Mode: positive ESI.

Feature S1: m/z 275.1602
86.0962 ... 100.00 "C5H12N+"
84.0441 ... 55.47 "C4H6NO+"
132.1017 ... 51.71 "C6H14NO2+"
144.0653 ... 25.32 "C6H10NO3+"
258.1334 ... 11.91 "C12H20NO5+ loss of NH3"
275.1603 ... 10.86 "C12H23N2O5+ (precursor)"
198.1122 ... 7.68 "C10H16NO3+ loss of C2H7NO2"
212.1278 ... 6.64 "C11H18NO3+ loss of CH5NO2"
116.0703 ... 5.68 "C5H10NO2+"
69.0696 ... 4.66
Assignment: Level 3: related to the [M+H]+ ion of gamma-Glutamylleucine, CC(C)CC(N=C(O)CCC(N)C(=O)O)C(=O)O, with +CH2 (+14.0157 Da). (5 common, 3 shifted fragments) That gives C12H22N2O5 ([M+H]+). Likely change: one more CH2 (methylated form or homolog). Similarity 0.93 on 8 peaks. Retention time: 2.8 min.

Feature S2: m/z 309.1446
309.1447 ... 100.00 "C15H21N2O5+ (precursor)"
291.1340 ... 35.55 "C15H19N2O4+ loss of H2O"
263.1391 ... 12.23 "C14H19N2O3+ loss of CH2O2"
291.0978 ... 8.74
292.1178 ... 8.09 "C15H18NO5+ loss of NH3"
194.1174 ... 7.15 "C11H16NO2+"
247.1440 ... 6.84 "C14H19N2O2+ loss of CH2O3"
273.1236 ... 6.76 "C15H17N2O3+ loss of 2 H2O"
124.0755 ... 5.50 "C7H10NO+"
246.1123 ... 5.19 "C14H16NO3+ loss of CH5NO2"
277.1185 ... 5.09 "C14H17N2O4+ loss of CH4O"
249.1235 ... 4.77 "C13H17N2O3+ loss of C2H4O2"
231.1131 ... 4.74 "C13H15N2O2+ loss of C2H6O3"
264.1228 ... 4.70 "C14H18NO4+ loss of CH3NO"
263.0909 ... 4.06 "C14H15O5+ loss of CH6N2"
274.1073 ... 3.84 "C15H16NO4+ loss of H2O + NH3"
138.0913 ... 3.82 "C8H12NO+"
217.0858 ... 3.81 "C13H13O3+ loss of C2H8N2O2"
Assignment: The ion is C15H21N2O5+. Retention time: 2.8 min.

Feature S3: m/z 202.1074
185.0806 ... 100.00 "C9H13O4+ loss of NH3"
121.0645 ... 71.19 "C8H9O+ loss of CH7NO3"
149.0595 ... 67.09 "C9H9O2+ loss of 2 H2O + NH3"
85.0281 ... 32.96 "C4H5O2+"
107.0489 ... 24.44 "C7H7O+ loss of C2H9NO3"
167.0701 ... 18.64 "C9H11O3+ loss of H2O + NH3"
139.0751 ... 17.43 "C8H11O2+ loss of CH5NO2"
93.0696 ... 16.55 "C7H9+"
79.0540 ... 15.00 "C6H7+"
125.0595 ... 10.61 "C7H9O2+ loss of C2H7NO2"
55.0177 ... 10.20 "C3H3O+"
202.1072 ... 8.78 "C9H16NO4+ (precursor)"
170.0810 ... 6.03 "C8H12NO3+ loss of CH4O"
184.1330 ... 5.73
110.0598 ... 4.55
83.0488 ... 4.13 "C5H7O+"
142.0860 ... 4.03
Assignment: The ion is C9H16NO4+. Retention time: 2.8 min.

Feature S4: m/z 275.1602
86.0960 ... 100.00 "C5H12N+"
84.0439 ... 69.34 "C4H6NO+"
87.0993 ... 64.65
132.1014 ... 49.88 "C6H14NO2+"
84.0803 ... 47.71 "C5H10N+"
133.1048 ... 45.63
85.0473 ... 31.01
244.1325 ... 26.44
144.0650 ... 25.07 "C6H10NO3+"
259.1360 ... 20.94
145.0684 ... 19.12
147.0547 ... 18.19 "C8H7N2O+"
258.1486 ... 15.00
130.0857 ... 14.48 "C6H12NO2+"
113.0592 ... 13.53 "C6H9O2+"
230.1277 ... 12.16
216.1011 ... 11.94
213.1308 ... 10.86
Assignment: Ion C12H23N2O5+, likely [M+H]+ of C12H22N2O5; structure open. Likely class: Carboxylic acids and derivatives. Retention time: 2.8 min.

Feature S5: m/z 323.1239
323.1243 ... 100.00 "C15H19N2O6+ (precursor)"
305.1134 ... 20.39 "C15H17N2O5+ loss of H2O"
305.1501 ... 17.71
277.1188 ... 11.91 "C14H17N2O4+ loss of CH2O2"
291.0981 ... 8.39 "C14H15N2O5+ loss of CH4O"
291.1339 ... 6.29
306.0976 ... 6.29 "C15H16NO6+ loss of NH3"
261.1236 ... 6.23 "C14H17N2O3+ loss of CH2O3"
138.0911 ... 6.14 "C8H12NO+"
206.1176 ... 5.98 "C12H16NO2+"
260.0918 ... 4.95 "C14H14NO4+ loss of CH5NO2"
173.0960 ... 4.84 "C12H13O+"
273.0870 ... 4.53 "C14H13N2O4+ loss of CH6O2"
234.1124 ... 4.42 "C13H16NO3+ loss of C2H3NO3"
277.1552 ... 4.41
233.1284 ... 4.37 "C13H17N2O2+ loss of C2H2O4"
259.1081 ... 4.35 "C14H15N2O3+ loss of CH2O2 + H2O"
279.1349 ... 4.03
Assignment: The ion is C15H19N2O6+. Retention time: 2.8 min.

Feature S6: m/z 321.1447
321.1442 ... 100.00 "C16H21N2O5+ (precursor)"
303.1336 ... 24.69 "C16H19N2O4+ loss of H2O"
289.1179 ... 13.44 "C15H17N2O4+ loss of CH4O"
245.1280 ... 8.18 "C14H17N2O2+ loss of C2H4O3"
289.0815 ... 5.70
259.1438 ... 5.18 "C15H19N2O2+ loss of CH2O3"
303.0972 ... 4.61
277.1543 ... 4.30 "C15H21N2O3+ loss of CO2"
188.1065 ... 3.90 "C12H14NO+"
275.0910 ... 3.79 "C15H15O5+ loss of CH6N2"
261.1232 ... 3.75 "C14H17N2O3+ loss of C2H4O2"
275.1389 ... 3.44 "C15H19N2O3+ loss of CH2O2"
229.0969 ... 2.73 "C13H13N2O2+ loss of C3H8O3"
201.0904 ... 2.73 "C13H13O2+"
304.1177 ... 2.45 "C16H18NO5+ loss of NH3"
120.0570 ... 2.43
229.0853 ... 2.38 "C14H13O3+ loss of C2H8N2O2"
227.1174 ... 2.23 "C14H15N2O+ loss of C2H6O4"
Assignment: The ion is C16H21N2O5+. Retention time: 2.8 min.

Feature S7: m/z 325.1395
136.0755 ... 100.00 "C8H10NO+"
179.0700 ... 91.21 "C10H11O3+"
325.1398 ... 81.74 "C15H21N2O6+ (precursor)"
196.0966 ... 78.91 "C10H14NO3+"
137.0595 ... 49.51 "C8H9O2+"
307.1290 ... 36.13 "C15H19N2O5+ loss of H2O"
84.0441 ... 28.00 "C4H6NO+"
308.1126 ... 19.84 "C15H18NO6+ loss of NH3"
280.1176 ... 18.80
262.1071 ... 16.66 "C14H16NO4+ loss of CH5NO2"
147.0439 ... 15.32 "C9H7O2+"
202.0860 ... 14.09 "C12H12NO2+"
119.0489 ... 12.02 "C8H7O+"
279.1346 ... 11.61
130.0497 ... 10.10 "C5H8NO3+"
293.1132 ... 10.05 "C14H17N2O5+ loss of CH4O"
265.1183 ... 9.25
124.0755 ... 8.97
Assignment: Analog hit: Glutamyltyrosine | NC(CCC(=O)NC(Cc1ccc(O)cc1)C(=O)O)C(=O)O | [M+H]+ | delta +14.0157 | +CH2. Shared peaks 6, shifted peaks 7. That gives C15H20N2O6 ([M+H]+). Treat the relationship as a lead only. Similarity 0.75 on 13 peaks. Retention time: 2.8 min.

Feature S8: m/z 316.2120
102.0910 ... 100.00 "C5H12NO+"
316.2111 ... 50.10 "C16H30NO5+ (precursor)"
123.1164 ... 26.49 "C9H15+"
81.0695 ... 6.96 "C6H9+"
62.0598 ... 5.20 "C2H8NO+"
115.0385 ... 5.20 "C5H7O3+"
128.1066 ... 4.74 "C7H14NO+"
Assignment: Ion C16H30NO5+, likely [M+H]+ of C16H29NO5; structure open. Likely class: Fatty Acyls. Retention time: 2.9 min.
Chance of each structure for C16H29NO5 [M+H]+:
11% COC(=O)CCC(=O)OCCN1C(C)(C)CC(O)CC1(C)C
3% CC1(C)CC(OC(=O)CCCC(=O)O)CC(C)(C)N1CCO (in silico)
3% COC(=O)CCC(=O)OC1CC(C)(C)N(CCO)C(C)(C)C1 (in silico)
83% other

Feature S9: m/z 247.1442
247.1439 ... 100.00 "C14H19N2O2+ (precursor)"
229.1333 ... 41.70 "C14H17N2O+ loss of H2O"
201.1384 ... 25.32 "C13H17N2+ loss of CH2O2"
85.0281 ... 11.39 "C4H5O2+"
201.0908 ... 6.78 "C13H13O2+ loss of CH6N2"
219.1489 ... 5.48 "C13H19N2O+ loss of CO"
173.0959 ... 5.03 "C12H13O+ loss of C2H6N2O"
86.0315 ... 4.96
159.0801 ... 4.17 "C11H11O+ loss of C3H8N2O"
203.1540 ... 3.80 "C13H19N2+ loss of CO2"
188.0942 ... 3.61
137.0595 ... 3.32 "C8H9O2+"
186.1148 ... 3.26
187.0751 ... 3.26 "C12H11O2+ loss of C2H8N2"
99.0438 ... 3.21 "C5H7O2+"
145.1010 ... 3.02 "C11H13+"
173.0709 ... 2.97 "C10H9N2O+ loss of C4H10O"
229.0972 ... 2.90
Assignment: The ion is C14H19N2O2+. Retention time: 2.9 min.

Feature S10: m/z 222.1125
222.1122 ... 100.00 "C12H16NO3+ (precursor)"
204.1017 ... 60.52 "C12H14NO2+ loss of H2O"
176.1067 ... 45.17 "C11H14NO+ loss of CH2O2"
176.0703 ... 16.91 "C10H10NO2+ loss of C2H6O"
190.0861 ... 15.08 "C11H12NO2+ loss of CH4O"
175.0626 ... 14.70 "C10H9NO2+•"
161.0833 ... 14.66 "C10H11NO+•"
204.1381 ... 12.86
162.0911 ... 11.89 "C10H12NO+ loss of C2H4O2"
135.1040 ... 10.00 "C9H13N+•"
176.1431 ... 9.77
148.1118 ... 8.87 "C10H14N+ loss of C2H2O3"
148.0754 ... 8.84 "C9H10NO+ loss of C3H6O2"
204.0653 ... 8.57
147.0675 ... 7.94 "C9H9NO+•"
194.1173 ... 7.14 "C11H16NO2+ loss of CO"
178.0860 ... 6.77 "C10H12NO2+ loss of C2H4O"
162.0547 ... 6.65 "C9H8NO2+ loss of C3H8O"
Assignment: Ion C12H16NO3+, likely [M+H]+ of C12H15NO3; structure open. Retention time: 2.9 min.

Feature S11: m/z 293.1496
293.1497 ... 100.00 "C15H21N2O4+ (precursor)"
275.1388 ... 68.16 "C15H19N2O3+ loss of H2O"
229.1332 ... 9.78 "C14H17N2O+ loss of CH2O2 + H2O"
247.1439 ... 7.90 "C14H19N2O2+ loss of CH2O2"
275.1028 ... 7.43
261.1233 ... 5.47 "C14H17N2O3+ loss of CH4O"
247.0957 ... 4.84 "C14H15O4+ loss of CH6N2"
114.0911 ... 4.55 "C6H12NO+"
248.1279 ... 4.12 "C14H18NO3+ loss of CH3NO"
247.1082 ... 3.47 "C13H15N2O3+ loss of C2H6O"
275.1749 ... 3.27
159.0802 ... 3.10 "C11H11O+"
233.1283 ... 3.07 "C13H17N2O2+ loss of C2H4O2"
233.0922 ... 2.97 "C12H13N2O3+ loss of C3H8O"
201.0909 ... 2.93 "C13H13O2+ loss of C2H8N2O2"
229.0855 ... 2.85 "C14H13O3+ loss of CH8N2O"
276.1227 ... 2.84 "C15H18NO4+ loss of NH3"
230.1173 ... 2.77 "C14H16NO2+ loss of CH5NO2"
Assignment: The ion is C15H21N2O4+. Retention time: 2.9 min.

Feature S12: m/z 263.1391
72.0805 ... 100.00 "C4H10N+"
247.1075 ... 24.16 "C13H15N2O3+ loss of CH4"
120.0805 ... 10.84 "C8H10N+"
166.0860 ... 10.80 "C9H12NO2+ loss of C5H7NO"
55.0541 ... 7.58 "C4H7+"
204.1016 ... 6.06 "C12H14NO2+ loss of C2H5NO"
247.1439 ... 4.47
Assignment: Ion C14H19N2O3+, likely [M+H]+ of C14H18N2O3; structure open. Retention time: 3.0 min.

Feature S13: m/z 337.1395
337.1390 ... 100.00 "C16H21N2O6+ (precursor)"
305.1127 ... 27.73 "C15H17N2O5+ loss of CH4O"
319.1283 ... 26.59 "C16H19N2O5+ loss of H2O"
287.1021 ... 21.55 "C15H15N2O4+ loss of CH6O2"
319.1647 ... 13.81
287.1387 ... 12.60
291.1338 ... 8.44 "C15H19N2O4+ loss of CH2O2"
305.1492 ... 8.21
166.0494 ... 6.96 "C8H8NO3+"
277.1184 ... 6.77 "C14H17N2O4+ loss of C2H4O2"
275.1386 ... 5.21 "C15H19N2O3+ loss of CH2O3"
164.0701 ... 4.70 "C9H10NO2+"
320.1131 ... 4.28 "C16H18NO6+ loss of NH3"
274.1069 ... 4.26 "C15H16NO4+ loss of CH5NO2"
173.0957 ... 4.24 "C12H13O+"
246.1122 ... 4.18 "C14H16NO3+ loss of C2H5NO3"
292.1174 ... 4.14 "C15H18NO5+ loss of CH3NO"
86.0597 ... 4.02 "C4H8NO+"
Assignment: The ion is C16H21N2O6+. Retention time: 3.0 min.

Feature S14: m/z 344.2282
89.0596 ... 100.00 "C4H9O2+"
133.0859 ... 68.51 "C6H13O3+"
327.2008 ... 42.94 "C14H31O8+ loss of NH3"
177.1119 ... 18.73 "C8H17O4+"
Assignment: C14H30O8, seen as [M+NH4]+; assigned to heptaethylene glycol, OCCOCCOCCOCCOCCOCCOCCO. Likely class: Organooxygen compounds. Retention time: 3.0 min.
Chance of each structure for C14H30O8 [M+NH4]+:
96% heptaethylene glycol, OCCOCCOCCOCCOCCOCCOCCO
4% other

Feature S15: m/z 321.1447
321.1436 ... 100.00 "C16H21N2O5+ (precursor)"
303.1330 ... 23.66 "C16H19N2O4+ loss of H2O"
271.1068 ... 12.25 "C15H15N2O3+ loss of CH6O2"
289.1173 ... 5.94 "C15H17N2O4+ loss of CH4O"
261.1227 ... 5.21 "C14H17N2O3+ loss of C2H4O2"
201.1015 ... 5.20 "C12H13N2O+"
275.1387 ... 4.59 "C15H19N2O3+ loss of CH2O2"
229.0851 ... 3.67 "C14H13O3+ loss of C2H8N2O2"
201.0902 ... 3.59 "C13H13O2+"
257.0799 ... 3.53 "C15H13O4+ loss of CH8N2O"
303.0971 ... 3.20
304.1169 ... 3.12 "C16H18NO5+ loss of NH3"
187.0746 ... 3.02 "C12H11O2+"
215.0696 ... 2.94 "C13H11O3+"
275.0901 ... 2.91 "C15H15O5+ loss of CH6N2"
215.1060 ... 2.87 "C14H15O2+"
277.1541 ... 2.74 "C15H21N2O3+ loss of CO2"
276.1219 ... 2.69 "C15H18NO4+ loss of CH3NO"
Assignment: The ion is C16H21N2O5+. Retention time: 3.0 min.

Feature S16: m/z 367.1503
367.1504 ... 100.00 "C17H23N2O7+ (precursor)"
349.1393 ... 44.80 "C17H21N2O6+ loss of H2O"
335.1236 ... 30.89 "C16H19N2O6+ loss of CH4O"
164.0704 ... 22.07 "C9H10NO2+"
196.0966 ... 13.55 "C10H14NO3+"
349.1030 ... 9.51
350.1245 ... 9.22
307.1290 ... 8.31 "C15H19N2O5+ loss of C2H4O2"
349.1769 ... 8.15
303.1228 ... 7.47
285.1116 ... 7.43
321.1463 ... 7.28
289.1183 ... 7.10 "C15H17N2O4+ loss of C2H6O3"
189.0906 ... 7.00 "C12H13O2+"
317.1129 ... 6.95 "C16H17N2O5+ loss of CH6O2"
303.0861 ... 6.84 "C16H15O6+ loss of CH8N2O"
321.0965 ... 6.78 "C16H17O7+ loss of CH6N2"
275.0905 ... 6.74 "C15H15O5+ loss of C2H8N2O2"
Assignment: Ion C17H23N2O7+, likely [M+H]+ of C17H22N2O7; structure open. Retention time: 3.0 min.

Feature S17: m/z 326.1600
326.1595 ... 100.00 "C16H24NO6+ (precursor)"
266.1385 ... 54.64 "C14H20NO4+ loss of C2H4O2"
88.0390 ... 29.39 "C3H6NO2+"
280.1542 ... 14.89 "C15H22NO4+ loss of CH2O2"
220.1329 ... 14.33 "C13H18NO2+"
248.1279 ... 10.92 "C14H18NO3+ loss of C2H6O3"
95.0852 ... 10.09 "C7H11+"
80.0492 ... 9.99 "C5H6N+"
202.1223 ... 9.69 "C13H16NO+"
161.0959 ... 9.53 "C11H13O+"
191.1064 ... 9.00 "C12H15O2+"
152.0704 ... 8.97 "C8H10NO2+"
126.0547 ... 8.74 "C6H8NO2+"
308.1127 ... 8.47
102.0547 ... 7.98 "C4H8NO2+"
308.1490 ... 7.89 "C16H22NO5+ loss of H2O"
262.1436 ... 5.10 "C15H20NO3+ loss of CH2O2 + H2O"
230.1173 ... 5.03 "C14H16NO2+ loss of C2H8O4"
Assignment: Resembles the [M+H]+ spectrum of 3-Pyrrolidineacetic acid, 2-carboxy-4-[(1Z,3E,5R)-5-carboxy-1-methyl-1,3-hexadien-1-yl]-, (2S,3S,4S)- (CC(=CC=CC(C)C(=O)O)C1CNC(C(=O)O)C1CC(=O)O, m/z 312.1442); the precursor differs by +CH2. (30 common, 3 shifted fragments) Ion C16H24NO6+, neutral C16H23NO6. Most simply one more CH2 (methylated form or homolog), position undetermined. The scaffold is a hypothesis. Retention time: 3.0 min.

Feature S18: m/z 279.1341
163.0863 ... 100.00 "C9H11N2O+"
279.1339 ... 90.72 "C14H19N2O4+ (precursor)"
261.1232 ... 26.51 "C14H17N2O3+ loss of H2O"
247.1075 ... 14.64 "C13H15N2O3+ loss of CH4O"
203.1177 ... 7.41 "C12H15N2O+ loss of C2H4O3"
233.1284 ... 7.04 "C13H17N2O2+ loss of CH2O2"
234.1121 ... 6.76 "C13H16NO3+ loss of CH3NO"
233.0803 ... 6.32 "C13H13O4+ loss of CH6N2"
173.0960 ... 6.16 "C12H13O+"
205.0857 ... 5.89 "C12H13O3+ loss of C2H6N2O"
124.0754 ... 5.72 "C7H10NO+"
219.1126 ... 5.63 "C12H15N2O2+ loss of C2H4O2"
190.1224 ... 5.47 "C12H16NO+ loss of C2H3NO3"
161.0959 ... 4.92 "C11H13O+"
145.1009 ... 4.86 "C11H13+"
247.1441 ... 4.69
235.1437 ... 4.59 "C13H19N2O2+ loss of CO2"
261.1601 ... 4.54
Assignment: Best ion formula, uncertain: C14H19N2O4+. Retention time: 3.0 min.

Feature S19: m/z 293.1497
293.1489 ... 100.00 "C15H21N2O4+ (precursor)"
275.1382 ... 24.16 "C15H19N2O3+ loss of H2O"
275.1023 ... 10.96
261.1223 ... 8.65 "C14H17N2O3+ loss of CH4O"
247.1075 ... 7.30 "C13H15N2O3+ loss of C2H6O"
74.0596 ... 7.10 "C3H8NO+"
247.0952 ... 6.99 "C14H15O4+ loss of CH6N2"
233.1282 ... 6.70 "C13H17N2O2+ loss of C2H4O2"
229.1536 ... 6.10
187.0745 ... 5.74 "C12H11O2+"
247.1435 ... 5.58 "C14H19N2O2+ loss of CH2O2"
276.1222 ... 5.55 "C15H18NO4+ loss of NH3"
159.0798 ... 5.50 "C11H11O+"
136.0752 ... 5.34 "C8H10NO+"
201.0901 ... 5.24 "C13H13O2+ loss of C2H8N2O2"
248.1270 ... 4.84 "C14H18NO3+ loss of CH3NO"
164.1065 ... 4.81 "C10H14NO+"
233.0918 ... 4.61 "C12H13N2O3+ loss of C3H8O"
Assignment: The ion is C15H21N2O4+. Retention time: 3.1 min.
Chance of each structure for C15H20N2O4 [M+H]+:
19% Bripiodionen, CC(C)C1OC(=C2C(=O)C(CC(N)=O)N=C2O)C=CC1C
81% other

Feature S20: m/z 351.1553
351.1552 ... 100.00 "C17H23N2O6+ (precursor)"
319.1286 ... 48.00 "C16H19N2O5+ loss of CH4O"
333.1441 ... 24.12 "C17H21N2O5+ loss of H2O"
333.1076 ... 10.39
291.1336 ... 9.68 "C15H19N2O4+ loss of C2H4O2"
305.1499 ... 7.50 "C16H21N2O4+ loss of CH2O2"
334.1284 ... 6.65 "C17H20NO6+ loss of NH3"
164.0705 ... 6.29 "C9H10NO2+"
287.0910 ... 5.52 "C16H15O5+ loss of CH8N2O"
217.0857 ... 5.37 "C13H13O3+"
305.1142 ... 5.37
215.1066 ... 5.03 "C14H15O2+"
175.0752 ... 4.97 "C11H11O2+"
213.0905 ... 4.69 "C14H13O2+"
245.0804 ... 4.66 "C14H13O4+"
173.0959 ... 4.46 "C12H13O+"
245.1168 ... 4.35 "C15H17O3+"
259.0959 ... 4.32 "C15H15O4+ loss of C2H8N2O2"
Assignment: The ion is C17H23N2O6+. Retention time: 3.1 min.

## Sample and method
MS platform: Orbitrap Fusion Lumos
This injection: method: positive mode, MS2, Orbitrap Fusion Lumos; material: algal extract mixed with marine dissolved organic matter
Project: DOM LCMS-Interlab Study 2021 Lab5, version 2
